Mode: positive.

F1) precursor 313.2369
strong (>30%): 149.0598 [C9H9O2+] 295.2268 [C18H31O3+]
medium (5-30%): 91.0533 [C7H7+] 105.0325 [C7H5O+] 113.0955 [C7H13O+] 127.1106 [C8H15O+] 147.1163 [C11H15+] 161.1332 165.1286 175.0981 179.1426 [C12H19O+] 249.2204 [C17H29O+] 259.2012 277.2154 [C18H29O2+] 279.2349 296.2287 297.2012 297.2393
weak (<5%): 107.0845 [C8H11+] 135.0777 135.1170 [C10H15+] 150.0620 180.1451 195.1391 267.2127 268.2589 278.2185 294.2126
ID: Ion C18H33O4+, likely [M+H]+ of C18H32O4; structure open. RT = 5.4 min

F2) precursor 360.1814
strong (>30%): 163.0748 [C10H11O2+]
medium (5-30%): 99.0783 105.0329 [C7H5O+] 106.0366 109.1002 [C8H13+] 115.0724 141.0925 149.0592 [C9H9O2+] 164.0781 164.1045 167.0828 169.0844 [C9H13O3+] 169.1178 169.1568 175.0923 202.1206 [C13H16NO+] 205.1956 209.1267 217.0789 223.1703 276.2392 307.2765 327.0634 327.2600 329.2059 334.1547 340.2432 343.2512
ID: Ion formula C20H26NO5+; adduct and structure open. RT = 5.7 min

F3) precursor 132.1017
strong (>30%): 86.0955 [C5H12N+] 132.1008 [precursor]
medium (5-30%): 87.0976 110.0179
ID: Ion C6H14NO2+, likely [M+H]+ of C6H13NO2; structure open. RT = 9.5 min.
Candidates for C6H13NO2 [M+H]+, with the chance of each: 34% Leucine, CC(C)CC(N)C(=O)O | 66% other

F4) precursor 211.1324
strong (>30%): 105.0324 [C7H5O+] 149.0591 [C9H9O2+] 211.1330 [precursor]
medium (5-30%): 83.0836 91.0481 95.0449 105.0704 [C8H9+] 106.0363 121.1028 122.1068 133.0627 133.0992 135.0754 135.1170 [C10H15+] 137.0649 139.1135 148.8462 149.1308 150.0619 151.1395 165.0836 165.1270 [C11H17O+] 175.1122 175.1446 193.1212 [C12H17O2+] 193.1507 195.1420 209.1063
ID: Ion formula C12H19O3+; adduct and structure open. RT = 4.5 min

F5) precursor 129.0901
strong (>30%): 83.0843 [C6H11+] 111.0791 [C7H11O+] 129.0912 [precursor]
medium (5-30%): 77.9156 83.0492 [C5H7O+] 87.0751 91.0501 110.0135 112.0852
weak (<5%): 117.0209
ID: Ion formula C7H13O2+; adduct and structure open. RT = 2.2 min.
Candidates for C7H12O2 [M+H]+, with the chance of each: 13% CC1CCC(=O)OC1C | 5% 5-propyloxolan-2-one, CCCC1CCC(=O)O1 | 82% other

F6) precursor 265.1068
strong (>30%): 173.0587 [C11H9O2+] 190.0614 [C11H10O3+•] 205.0849 [C12H13O3+]
medium (5-30%): 99.0811 112.0789 135.0742 145.0628 145.0972 159.0810 165.9019 167.0664 172.8634 173.1029 174.0596 185.0785 189.1271 203.0675 206.0892 215.0201 217.0507 217.0848 [C13H13O3+] 218.0901 219.0908 219.1968 223.0936 235.0959 [C13H15O4+] 247.0961 [C14H15O4+] 265.1037 [precursor]
ID: Ion formula C14H17O5+; adduct and structure open. RT = 3.7 min

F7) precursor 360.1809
strong (>30%): 163.0746 [C10H11O2+]
medium (5-30%): 81.0721 105.0330 [C7H5O+] 125.0947 [C8H13O+] 151.0761 163.1127 164.0780 165.0913 [C10H13O2+] 167.0720 211.0945 [C11H15O4+] 289.1827 309.2421 323.1838
weak (<5%): 79.0497 109.1006 [C8H13+] 112.0494 142.1261 143.1048 181.0493 [C9H9O4+] 191.0758 237.0575 247.1712 258.1632 277.1459 278.1993 344.1749 345.1517 358.2307
ID: Ion formula C20H26NO5+; adduct and structure open. RT = 3.6 min

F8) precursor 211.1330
strong (>30%): 149.0585 [C9H9O2+] 211.1329 [precursor]
medium (5-30%): 81.0310 95.0869 97.0959 105.0326 [C7H5O+] 105.0660 109.0607 111.0781 119.0773 130.0704 131.0789 134.1003 139.0511 141.0879 147.1152 150.0613 150.9347 157.0944 158.1050 167.1207 175.1117 [C12H15O+] 175.1451 185.1033 193.0912 193.1232 195.1729 201.0934
ID: Ion formula C12H19O3+; adduct and structure open. RT = 4.5 min

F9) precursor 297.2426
strong (>30%): 127.1115 [C8H15O+] 279.2317 [C18H31O2+]
medium (5-30%): 95.0816 97.1016 [C7H13+] 99.0796 [C6H11O+] 107.0854 [C8H11+] 113.0936 121.1025 123.1187 133.1026 135.1147 149.1297 151.1482 [C11H19+] 152.1164 153.1259 [C10H17O+] 159.1163 [C12H15+] 164.0052 167.1069 [C10H15O2+] 173.1155 [C9H17O3+] 175.0923 177.0997 187.1180 195.1338 233.2259 [C17H29+] 243.2086 [C18H27+] 261.2234 280.2339 297.2417 [precursor]
ID: Ion formula C18H33O3+; adduct and structure open. RT = 5.0 min

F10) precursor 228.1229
strong (>30%): 149.0591 [C9H9O2+] 211.0946 [C11H15O4+]
medium (5-30%): 99.0465 105.0312 123.0488 126.0972 135.1101 141.9578 149.0840 150.0631 151.1078 160.9997 169.0454 169.1204 171.0154 171.1090 181.1165 182.9832 183.1150 191.1499 199.0067 204.9676 209.1465 210.1510 211.1377 212.0717 213.1093 217.0770
ID: Ion formula C11H18NO4+; adduct and structure open. RT = 1.3 min

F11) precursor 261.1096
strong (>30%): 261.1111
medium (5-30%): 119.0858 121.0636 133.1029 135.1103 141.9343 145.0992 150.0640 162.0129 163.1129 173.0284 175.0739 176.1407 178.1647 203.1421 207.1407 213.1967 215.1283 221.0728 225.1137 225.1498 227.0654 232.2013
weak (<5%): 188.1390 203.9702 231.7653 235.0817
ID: Not annotated. RT = 4.6 min

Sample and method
Sample origin: Homo sapiens
Acquired on: maXis
Preparation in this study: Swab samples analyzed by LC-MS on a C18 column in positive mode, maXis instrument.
Method: C18 column, positive mode, maXis
Material: skin swab, eye
Data set: Surferbiome London
Tags: surferbiome, american gut
